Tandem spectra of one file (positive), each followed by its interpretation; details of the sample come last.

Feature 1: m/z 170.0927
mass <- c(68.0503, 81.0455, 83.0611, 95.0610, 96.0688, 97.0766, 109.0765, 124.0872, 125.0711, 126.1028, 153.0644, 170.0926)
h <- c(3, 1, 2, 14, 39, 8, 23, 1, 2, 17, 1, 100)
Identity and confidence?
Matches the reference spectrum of 3-methylhistidine. Formula C7H11N3O2, ion [M+H]+, structure Cn1cncc1CC(N)C(=O)O. Could also be 1-Methyl-L-histidine (Cn1cnc(CC(N)C(=O)O)c1). Class: Organic acids and derivatives / Carboxylic acids and derivatives. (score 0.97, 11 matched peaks). It comes off at 9.4 min.
Annotated peaks: 170.0926 precursor | 126.1028 C6H12N3+ | 125.0711 C6H9N2O+ | 109.0765 C6H9N2+ | 97.0766 C5H9N2+ | 95.0610 C5H7N2+ | 83.0611 C4H7N2+ | 81.0455 C4H5N2+ | 68.0503 C4H6N+

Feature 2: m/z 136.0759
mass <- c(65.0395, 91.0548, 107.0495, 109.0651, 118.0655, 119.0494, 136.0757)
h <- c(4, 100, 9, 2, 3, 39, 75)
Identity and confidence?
Composition C8H10NO+; not identified further. It comes off at 9.6 min.
Annotated peaks: 136.0757 precursor | 119.0494 C8H7O+ | 107.0495 C7H7O+ | 91.0548 C7H7+ | 65.0395 C5H5+

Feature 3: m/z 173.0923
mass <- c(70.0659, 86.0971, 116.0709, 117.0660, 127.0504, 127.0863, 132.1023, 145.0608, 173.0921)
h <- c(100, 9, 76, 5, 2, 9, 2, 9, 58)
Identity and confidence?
[M+H]+ of C7H12N2O3: Glycyl-L-proline, NCC(=O)N1CCCC1C(=O)O, or an isomer much like it. Class: Carboxylic acids and derivatives. It comes off at 9.6 min.
Structure candidates for C7H12N2O3 [M+H]+, most likely first: Glycyl-L-proline, NCC(=O)N1CCCC1C(=O)O: 94% | none of these: 6%
Annotated peaks: 173.0921 precursor | 145.0608 C5H9N2O3+ | 127.0863 C6H11N2O+ | 117.0660 C4H9N2O2+ | 116.0709 C5H10NO2+ | 86.0971 C5H12N+ | 70.0659 C4H8N+

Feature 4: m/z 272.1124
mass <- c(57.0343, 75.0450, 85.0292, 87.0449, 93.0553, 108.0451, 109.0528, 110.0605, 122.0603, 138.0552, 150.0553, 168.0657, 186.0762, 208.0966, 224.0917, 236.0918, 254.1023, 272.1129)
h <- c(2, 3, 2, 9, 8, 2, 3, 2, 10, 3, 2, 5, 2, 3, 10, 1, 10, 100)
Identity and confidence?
Tentative composition C12H18NO6+. It comes off at 9.6 min.
Annotated peaks: 272.1129 precursor | 254.1023 C12H16NO5+ | 236.0918 C12H14NO4+ | 224.0917 C11H14NO4+ | 208.0966 C11H14NO3+ | 186.0762 C8H12NO4+ | 168.0657 C8H10NO3+ | 150.0553 C8H8NO2+ | 138.0552 C7H8NO2+ | 122.0603 C7H8NO+ | 110.0605 C6H8NO+ | 109.0528 C6H7NO+• | 108.0451 C6H6NO+ | 93.0553 C3H9O3+ | 87.0449 C4H7O2+ | 85.0292 C4H5O2+ | 75.0450 C3H7O2+ | 57.0343 C3H5O+

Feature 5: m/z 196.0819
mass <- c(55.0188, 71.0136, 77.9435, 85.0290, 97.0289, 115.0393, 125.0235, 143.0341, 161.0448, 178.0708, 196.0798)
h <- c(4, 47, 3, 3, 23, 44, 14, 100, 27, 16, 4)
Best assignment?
C6H14NO6+; most likely C6H10O6 as [M+NH4]+. No structure assigned. It comes off at 9.7 min.
Structure candidates for C6H10O6 [M+NH4]+, most likely first: Glucono-1,5-lactone, O=C1OC(CO)C(O)C(O)C1O: 40% | galacto-hexodialdose, O=CC(O)C(O)C(O)C(O)C=O: 7% | none of these: 53%
Annotated peaks: 196.0798 precursor | 178.0708 C6H12NO5+ | 161.0448 C6H9O5+ | 143.0341 C6H7O4+ | 125.0235 C6H5O3+ | 115.0393 C5H7O3+ | 97.0289 C5H5O2+ | 71.0136 C3H3O2+ | 55.0188 C3H3O+

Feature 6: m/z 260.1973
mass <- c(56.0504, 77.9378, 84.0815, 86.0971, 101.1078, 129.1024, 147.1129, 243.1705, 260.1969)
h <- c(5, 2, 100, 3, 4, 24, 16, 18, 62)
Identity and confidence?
H-Lys-Leu-OH, C12H25N3O3, [M+H]+, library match (level 2). SMILES CC(C)CC(NC(=O)C(N)CCCCN)C(=O)O No standard was run, so an isomer is possible. Class: Carboxylic acids and derivatives. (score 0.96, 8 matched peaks). It comes off at 9.7 min.
Annotated peaks: 260.1969 precursor | 243.1705 C12H23N2O3+ | 147.1129 C6H15N2O2+ | 129.1024 C6H13N2O+ | 101.1078 C5H13N2+ | 86.0971 C5H12N+ | 84.0815 C5H10N+ | 56.0504 C3H6N+

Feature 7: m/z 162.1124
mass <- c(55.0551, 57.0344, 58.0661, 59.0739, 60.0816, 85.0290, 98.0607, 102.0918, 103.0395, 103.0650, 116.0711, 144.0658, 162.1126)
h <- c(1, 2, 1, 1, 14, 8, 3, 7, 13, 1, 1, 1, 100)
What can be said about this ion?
Composition C7H16NO3+; not identified further. Class: Organonitrogen compounds. It comes off at 9.9 min.
Annotated peaks: 162.1126 precursor | 116.0711 C5H10NO2+ | 103.0395 C4H7O3+ | 102.0918 C5H12NO+ | 98.0607 C5H8NO+ | 85.0290 C4H5O2+ | 60.0816 C3H10N+ | 58.0661 C3H8N+ | 57.0344 C3H5O+ | 55.0551 C4H7+

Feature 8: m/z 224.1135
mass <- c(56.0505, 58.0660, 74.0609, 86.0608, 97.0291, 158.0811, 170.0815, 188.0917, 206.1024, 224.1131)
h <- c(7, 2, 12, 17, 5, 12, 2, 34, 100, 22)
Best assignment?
C8H18NO6+; most likely C8H17NO6 as [M+H]+. No structure assigned. Class: Organooxygen compounds. It comes off at 10.4 min.
Structure candidates for C8H17NO6 [M+H]+, most likely first: O=CC(NCCO)C(O)C(O)C(O)CO (in silico): 12% | 3-(2-hydroxyethylamino)-6-(hydroxymethyl)oxane-2,4,5-triol, OCCNC1C(O)OC(CO)C(O)C1O: 7% | OCCNCC1OC(O)(CO)C(O)C1O: 4% | none of these: 77%
Annotated peaks: 224.1131 precursor | 206.1024 C8H16NO5+ | 188.0917 C8H14NO4+ | 158.0811 C7H12NO3+ | 97.0291 C5H5O2+ | 86.0608 C4H8NO+ | 74.0609 C3H8NO+ | 56.0505 C3H6N+

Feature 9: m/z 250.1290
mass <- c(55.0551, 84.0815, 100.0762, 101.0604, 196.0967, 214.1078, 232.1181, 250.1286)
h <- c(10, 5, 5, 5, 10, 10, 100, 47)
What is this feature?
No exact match. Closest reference: a known compound, CCNC(C=O)C(O)C(O)C(O)CO ([M+H]+ 208.1179), shifted by +42.0106 (+C2H2O). (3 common, 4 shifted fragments) Formula C10H19NO6, [M+H]+. The link is tentative. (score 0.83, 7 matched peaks). It comes off at 10.5 min.
Annotated peaks: 250.1286 precursor | 232.1181 C10H18NO5+ | 214.1078 C10H16NO4+ | 196.0967 C10H14NO3+ | 100.0762 C5H10NO+ | 84.0815 C5H10N+

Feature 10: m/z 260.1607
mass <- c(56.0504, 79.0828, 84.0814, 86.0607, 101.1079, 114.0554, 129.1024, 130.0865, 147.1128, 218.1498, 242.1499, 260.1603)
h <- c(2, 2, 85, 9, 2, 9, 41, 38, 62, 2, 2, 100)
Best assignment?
C11H22N3O4+; most likely C11H21N3O4 as [M+H]+. No structure assigned. Class: Carboxylic acids and derivatives. It comes off at 10.6 min.
Structure candidates for C11H21N3O4 [M+H]+, most likely first: CC(=O)NC(C)C(=O)NC(CCCCN)C(=O)O (in silico): 16% | none of these: 84%
Annotated peaks: 260.1603 precursor | 147.1128 C6H15N2O2+ | 130.0865 C6H12NO2+ | 129.1024 C6H13N2O+ | 114.0554 C5H8NO2+ | 86.0607 C4H8NO+ | 84.0814 C5H10N+

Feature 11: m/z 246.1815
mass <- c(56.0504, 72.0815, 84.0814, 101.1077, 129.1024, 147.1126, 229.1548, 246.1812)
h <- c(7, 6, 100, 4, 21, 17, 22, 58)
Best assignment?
C11H24N3O3+; most likely C11H23N3O3 as [M+H]+. No structure assigned. Class: Carboxylic acids and derivatives. It comes off at 10.9 min.
Structure candidates for C11H23N3O3 [M+H]+, most likely first: Lysylvaline, CC(C)C(NC(=O)C(N)CCCCN)C(=O)O: 30% | Valyllysine, CC(C)C(N)C(=O)NC(CCCCN)C(=O)O: 5% | none of these: 65%
Annotated peaks: 246.1812 precursor | 229.1548 C11H21N2O3+ | 147.1126 C6H15N2O2+ | 129.1024 C6H13N2O+ | 101.1077 C5H13N2+ | 84.0814 C5H10N+ | 72.0815 C4H10N+ | 56.0504 C3H6N+

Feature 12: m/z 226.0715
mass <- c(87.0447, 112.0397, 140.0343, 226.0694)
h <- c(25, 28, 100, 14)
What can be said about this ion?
C10H12NO5+; most likely C10H11NO5 as [M+H]+. No structure assigned. Class: Pyridines and derivatives. It comes off at 11.0 min.
Structure candidates for C10H11NO5 [M+H]+, most likely first: O=C(O)CCCOC(=O)c1cccnc1O (in silico): 14% | none of these: 86%
Annotated peaks: 226.0694 precursor | 140.0343 C6H6NO3+ | 112.0397 C5H6NO2+ | 87.0447 C4H7O2+

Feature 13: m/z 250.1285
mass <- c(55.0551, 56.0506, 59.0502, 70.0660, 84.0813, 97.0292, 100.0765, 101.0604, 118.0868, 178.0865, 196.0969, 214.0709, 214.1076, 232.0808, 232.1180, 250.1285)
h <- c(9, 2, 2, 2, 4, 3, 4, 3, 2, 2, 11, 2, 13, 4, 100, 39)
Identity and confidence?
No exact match. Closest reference: a known compound, CCNC(C=O)C(O)C(O)C(O)CO ([M+H]+ 208.1179), shifted by +42.0106 (+C2H2O). 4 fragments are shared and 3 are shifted. So [M+H]+ of C10H19NO6. The formula is firmer than the structure. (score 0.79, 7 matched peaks). It comes off at 11.0 min.
Annotated peaks: 250.1285 precursor | 232.1180 C10H18NO5+ | 214.1076 C10H16NO4+ | 196.0969 C10H14NO3+ | 100.0765 C5H10NO+ | 84.0813 C5H10N+

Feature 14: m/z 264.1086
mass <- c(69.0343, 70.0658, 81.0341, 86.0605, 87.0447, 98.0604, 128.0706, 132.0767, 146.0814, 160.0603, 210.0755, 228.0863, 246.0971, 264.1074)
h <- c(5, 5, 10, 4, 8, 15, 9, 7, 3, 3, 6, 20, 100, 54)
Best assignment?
C10H18NO7+; most likely C10H17NO7 as [M+H]+. No structure assigned. It comes off at 11.3 min.
Annotated peaks: 264.1074 precursor | 246.0971 C10H16NO6+ | 228.0863 C10H14NO5+ | 128.0706 C6H10NO2+ | 98.0604 C5H8NO+ | 87.0447 C4H7O2+ | 81.0341 C5H5O+ | 70.0658 C4H8N+ | 69.0343 C4H5O+

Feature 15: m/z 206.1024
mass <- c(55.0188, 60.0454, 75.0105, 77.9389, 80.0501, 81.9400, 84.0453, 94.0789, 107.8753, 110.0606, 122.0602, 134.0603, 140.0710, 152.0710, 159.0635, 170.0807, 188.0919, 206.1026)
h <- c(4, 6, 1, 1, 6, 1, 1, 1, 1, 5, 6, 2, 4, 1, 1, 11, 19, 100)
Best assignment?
C8H16NO5+; most likely C8H15NO5 as [M+H]+. No structure assigned. It comes off at 11.5 min.
Structure candidates for C8H15NO5 [M+H]+, most likely first: Casuarine, OCC1C(O)C(O)C2C(O)C(O)CN12: 13% | uniflorine A, OC1CN2CC(O)C(O)C2C(O)C1O: 4% | none of these: 83%
Annotated peaks: 206.1026 precursor | 188.0919 C8H14NO4+ | 170.0807 C8H12NO3+ | 152.0710 C8H10NO2+ | 140.0710 C7H10NO2+ | 134.0603 C8H8NO+ | 122.0602 C7H8NO+ | 110.0606 C6H8NO+ | 84.0453 C4H6NO+ | 80.0501 C5H6N+ | 60.0454 C2H6NO+ | 55.0188 C3H3O+

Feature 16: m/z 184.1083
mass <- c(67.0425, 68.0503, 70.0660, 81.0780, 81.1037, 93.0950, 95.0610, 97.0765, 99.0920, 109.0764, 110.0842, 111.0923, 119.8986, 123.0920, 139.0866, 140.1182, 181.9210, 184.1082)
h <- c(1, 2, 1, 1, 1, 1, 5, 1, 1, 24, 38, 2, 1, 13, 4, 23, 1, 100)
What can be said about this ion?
Level 3: related to the [M+H]+ ion of 1-Methyl-L-histidine, Cn1cnc(CC(N)C(=O)O)c1, with +CH2 (+14.0157 Da). 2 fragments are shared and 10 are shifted. That gives C8H13N3O2 ([M+H]+). Likely change: one more CH2 (methylated form or homolog). The scaffold is a hypothesis. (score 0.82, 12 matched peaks). It comes off at 11.6 min.
Annotated peaks: 184.1082 precursor | 140.1182 C7H14N3+ | 139.0866 C7H11N2O+ | 123.0920 C7H11N2+ | 111.0923 C6H11N2+ | 109.0764 C6H9N2+ | 99.0920 C5H11N2+ | 97.0765 C5H9N2+ | 95.0610 C5H7N2+ | 70.0660 C4H8N+ | 68.0503 C4H6N+

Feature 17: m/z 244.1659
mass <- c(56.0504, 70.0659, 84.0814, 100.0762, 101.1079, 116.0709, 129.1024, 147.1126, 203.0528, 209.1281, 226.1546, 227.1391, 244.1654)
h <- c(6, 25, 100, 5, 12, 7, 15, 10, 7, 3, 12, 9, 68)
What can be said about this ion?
Tentative: Lysylproline (C11H21N3O3, [M+H]+), NCCCCC(N)C(=O)N1CCCC1C(=O)O, or a close isomer. Class: Carboxylic acids and derivatives. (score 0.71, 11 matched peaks). It comes off at 11.6 min.
Annotated peaks: 244.1654 precursor | 227.1391 C11H19N2O3+ | 226.1546 C11H20N3O2+ | 209.1281 C11H17N2O2+ | 147.1126 C6H15N2O2+ | 129.1024 C6H13N2O+ | 116.0709 C5H10NO2+ | 101.1079 C5H13N2+ | 100.0762 C5H10NO+ | 84.0814 C5H10N+ | 70.0659 C4H8N+ | 56.0504 C3H6N+

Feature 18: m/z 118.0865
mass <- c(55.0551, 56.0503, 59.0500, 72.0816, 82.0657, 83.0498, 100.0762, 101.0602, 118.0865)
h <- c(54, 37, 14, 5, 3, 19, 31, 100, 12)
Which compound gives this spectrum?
C5H11NO2, [M+H]+: 5-aminopentanoate or an isomer (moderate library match). OC(=O)CCCCN The spectrum does not separate it from 3-Amino-2,2-dimethylpropanoic acid (CC(C)(CN)C(=O)O). (Organic acids and derivatives / Carboxylic acids and derivatives). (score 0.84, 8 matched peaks). It comes off at 11.8 min.
Annotated peaks: 118.0865 precursor | 101.0602 C5H9O2+ | 100.0762 C5H10NO+ | 83.0498 C5H7O+ | 82.0657 C5H8N+ | 72.0816 C4H10N+ | 59.0500 C3H7O+ | 56.0503 C3H6N+ | 55.0551 C4H7+

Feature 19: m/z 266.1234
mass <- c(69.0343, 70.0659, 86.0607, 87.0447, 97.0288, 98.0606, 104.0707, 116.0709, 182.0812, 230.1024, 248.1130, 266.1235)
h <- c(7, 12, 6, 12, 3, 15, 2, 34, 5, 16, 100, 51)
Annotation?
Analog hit: a known compound | CC(NC(C=O)C(O)C(O)C(O)CO)C(O)O | [M+H]+ | delta +12.0000 | +C. 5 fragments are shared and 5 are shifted. Formula C10H19NO7, [M+H]+. The link is tentative. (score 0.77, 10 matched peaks). It comes off at 12.0 min.
Annotated peaks: 266.1235 precursor | 248.1130 C10H18NO6+ | 230.1024 C10H16NO5+ | 182.0812 C9H12NO3+ | 116.0709 C5H10NO2+ | 104.0707 C4H10NO2+ | 98.0606 C5H8NO+ | 97.0288 C5H5O2+ | 86.0607 C4H8NO+

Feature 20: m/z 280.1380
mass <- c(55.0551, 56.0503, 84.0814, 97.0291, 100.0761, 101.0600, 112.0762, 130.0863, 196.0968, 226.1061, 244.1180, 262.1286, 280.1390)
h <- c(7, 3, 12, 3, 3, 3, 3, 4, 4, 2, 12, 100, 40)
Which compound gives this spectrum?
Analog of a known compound (CC(CO)NC(C=O)C(O)C(O)C(O)CO); mass difference +42.0106, +C2H2O. (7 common, 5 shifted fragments) Formula C11H21NO7, [M+H]+. The formula is firmer than the structure. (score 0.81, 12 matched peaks). It comes off at 12.1 min.
Annotated peaks: 280.1390 precursor | 262.1286 C11H20NO6+ | 244.1180 C11H18NO5+ | 196.0968 C10H14NO3+ | 130.0863 C6H12NO2+ | 112.0762 C6H10NO+ | 100.0761 C5H10NO+ | 97.0291 C5H5O2+ | 84.0814 C5H10N+

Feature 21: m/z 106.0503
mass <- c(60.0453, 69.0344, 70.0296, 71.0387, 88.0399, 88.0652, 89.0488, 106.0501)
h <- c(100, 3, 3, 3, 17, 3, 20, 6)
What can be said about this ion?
Best structure, with high confidence: SERINE, NC(CO)C(=O)O (C3H7NO3, [M+H]+). Class: Carboxylic acids and derivatives. It comes off at 12.1 min.
Structure candidates for C3H7NO3 [M+H]+, most likely first: SERINE, NC(CO)C(=O)O: 90% | none of these: 10%
Annotated peaks: 106.0501 precursor | 88.0399 C3H6NO2+ | 60.0453 C2H6NO+

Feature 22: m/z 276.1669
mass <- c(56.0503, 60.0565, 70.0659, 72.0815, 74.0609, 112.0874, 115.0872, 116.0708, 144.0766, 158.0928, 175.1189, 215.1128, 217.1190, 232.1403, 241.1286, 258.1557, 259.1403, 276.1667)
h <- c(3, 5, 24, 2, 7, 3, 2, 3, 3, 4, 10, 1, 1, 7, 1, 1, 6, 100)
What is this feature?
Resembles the [M+H]+ spectrum of Valylarginine (CC(C)C(N)C(=O)NC(CCCN=C(N)N)C(=O)O, m/z 274.1874); the precursor differs by +O -CH2. 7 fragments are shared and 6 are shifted. Formula C10H21N5O4, [M+H]+. The formula is firmer than the structure. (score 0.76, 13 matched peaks). It comes off at 12.3 min.
Annotated peaks: 276.1667 precursor | 259.1403 C10H19N4O4+ | 258.1557 C10H20N5O3+ | 217.1190 C9H17N2O4+ | 175.1189 C6H15N4O2+ | 158.0928 C6H12N3O2+ | 144.0766 C5H10N3O2+ | 116.0708 C5H10NO2+ | 115.0872 C5H11N2O+ | 112.0874 C5H10N3+ | 74.0609 C3H8NO+ | 72.0815 C4H10N+ | 70.0659 C4H8N+

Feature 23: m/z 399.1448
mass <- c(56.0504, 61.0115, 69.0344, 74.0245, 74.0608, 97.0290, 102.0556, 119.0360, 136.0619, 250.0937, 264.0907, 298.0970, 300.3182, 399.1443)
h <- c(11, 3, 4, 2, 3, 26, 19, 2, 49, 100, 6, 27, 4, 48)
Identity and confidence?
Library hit: S-adenosyl-L-methionine; C15H23N6O5S; [M]+; C[S+](CCC(N)C(=O)O)CC1OC(n2cnc3c(N)ncnc32)C(O)C1O. (Nucleosides, nucleotides, and analogues / 5-deoxyribonucleosides). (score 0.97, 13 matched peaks). It comes off at 12.4 min.
Annotated peaks: 399.1443 precursor | 298.0970 C11H16N5O3S+ | 264.0907 C10H18NO5S+ | 250.0937 C10H12N5O3+ (piece *CC1OC(n2cnc3c(N)ncnc32)C(O)C1O) | 136.0619 C5H6N5+ protonated adenine | 102.0556 C4H8NO2+ (piece *CCC(N)C(=O)O) | 97.0290 C5H5O2+ | 74.0608 C3H8NO+ | 74.0245 C2H4NO2+ | 69.0344 C4H5O+ | 61.0115 C2H5S+ | 56.0504 C3H6N+

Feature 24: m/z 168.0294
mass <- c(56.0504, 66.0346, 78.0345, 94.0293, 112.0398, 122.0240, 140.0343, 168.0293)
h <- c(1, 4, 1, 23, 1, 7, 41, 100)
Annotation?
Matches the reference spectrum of 2,6-Pyridinedicarboxylic acid. Formula C7H5NO4, ion [M+H]+, structure O=C(O)c1cccc(C(=O)O)n1. Compound class: Organoheterocyclic compounds / Pyridines and derivatives. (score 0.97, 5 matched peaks). It comes off at 12.5 min.
Annotated peaks: 168.0293 precursor | 140.0343 C6H6NO3+ | 122.0240 C6H4NO2+ | 112.0398 C5H6NO2+ | 94.0293 C5H4NO+ | 78.0345 C5H4N+ | 66.0346 C4H4N+

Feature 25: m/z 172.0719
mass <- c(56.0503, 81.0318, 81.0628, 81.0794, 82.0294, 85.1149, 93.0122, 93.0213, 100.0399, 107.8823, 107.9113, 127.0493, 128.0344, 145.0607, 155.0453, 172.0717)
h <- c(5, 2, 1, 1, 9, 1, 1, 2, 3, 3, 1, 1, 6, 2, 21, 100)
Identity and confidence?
Composition C6H10N3O3+; not identified further. It comes off at 12.5 min.
Annotated peaks: 172.0717 precursor | 155.0453 C6H7N2O3+ | 145.0607 C5H9N2O3+ | 128.0344 C5H6NO3+ | 100.0399 C4H6NO2+ | 82.0294 C4H4NO+ | 56.0503 C3H6N+

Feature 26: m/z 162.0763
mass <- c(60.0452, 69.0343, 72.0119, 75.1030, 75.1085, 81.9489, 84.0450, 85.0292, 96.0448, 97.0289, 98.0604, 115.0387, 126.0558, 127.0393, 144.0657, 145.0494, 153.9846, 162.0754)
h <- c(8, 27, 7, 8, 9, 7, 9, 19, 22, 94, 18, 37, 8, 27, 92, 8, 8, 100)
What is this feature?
Composition C6H12NO4+; not identified further. It comes off at 12.6 min.
Annotated peaks: 162.0754 precursor | 145.0494 C6H9O4+ | 144.0657 C6H10NO3+ | 127.0393 C6H7O3+ | 126.0558 C6H8NO2+ | 115.0387 C5H7O3+ | 98.0604 C5H8NO+ | 97.0289 C5H5O2+ | 96.0448 C5H6NO+ | 85.0292 C4H5O2+ | 84.0450 C4H6NO+ | 69.0343 C4H5O+ | 60.0452 C2H6NO+

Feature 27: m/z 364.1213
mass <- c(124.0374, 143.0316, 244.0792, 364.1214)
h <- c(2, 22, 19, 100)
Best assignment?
C12H23NNaO10+; most likely C12H23NO10 as [M+Na]+. No structure assigned. It comes off at 12.8 min.
Annotated peaks: 364.1214 precursor | 244.0792 C8H15NNaO6+ | 143.0316 C4H8NaO4+ | 124.0374 C4H7NNaO2+

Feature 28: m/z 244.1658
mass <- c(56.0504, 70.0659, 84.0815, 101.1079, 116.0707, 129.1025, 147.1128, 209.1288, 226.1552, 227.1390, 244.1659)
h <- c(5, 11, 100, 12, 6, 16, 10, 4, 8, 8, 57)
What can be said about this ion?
Tentative: Lysylproline (C11H21N3O3, [M+H]+), NCCCCC(N)C(=O)N1CCCC1C(=O)O, or a close isomer. Belongs to Organic acids and derivatives > Carboxylic acids and derivatives. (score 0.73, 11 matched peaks). It comes off at 12.9 min.
Annotated peaks: 244.1659 precursor | 227.1390 C11H19N2O3+ | 226.1552 C11H20N3O2+ | 209.1288 C11H17N2O2+ | 147.1128 C6H15N2O2+ | 129.1025 C6H13N2O+ | 116.0707 C5H10NO2+ | 101.1079 C5H13N2+ | 84.0815 C5H10N+ | 70.0659 C4H8N+ | 56.0504 C3H6N+

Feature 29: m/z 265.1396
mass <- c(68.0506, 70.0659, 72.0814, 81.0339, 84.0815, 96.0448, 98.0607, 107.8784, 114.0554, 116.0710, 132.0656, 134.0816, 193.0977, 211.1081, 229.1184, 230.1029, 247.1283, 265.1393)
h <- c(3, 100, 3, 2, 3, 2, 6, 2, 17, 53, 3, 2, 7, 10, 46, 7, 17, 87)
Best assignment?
C10H21N2O6+; most likely C10H20N2O6 as [M+H]+. No structure assigned. Class: Carboxylic acids and derivatives. It comes off at 13.2 min.
Annotated peaks: 265.1393 precursor | 230.1029 C10H16NO5+ | 229.1184 C10H17N2O4+ | 211.1081 C10H15N2O3+ | 193.0977 C10H13N2O2+ | 116.0710 C5H10NO2+ | 114.0554 C5H8NO2+ | 98.0607 C5H8NO+ | 70.0659 C4H8N+

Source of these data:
Sample origin: Homo sapiens
Acquired on: Thermo Q Exactive HF hybrid Orbitrap
Study design: Global polar stool metabolomics in children at high risk of peanut allergy, comparing those who developed peanut allergy with those who stayed tolerant. Stool was sampled in infancy and again in mid-childhood from the same children.
Clinical group: not peanut allergic (tolerant)
Material: feces
Time: infancy
Sample: chromatography: HILIC; SeQuant ZIC-pHILIC (150 x 2.1 mm,5um); allergic infant: Tolerant infant
Data set: Stool global metabolite levels in peanut allergy (Part 2)
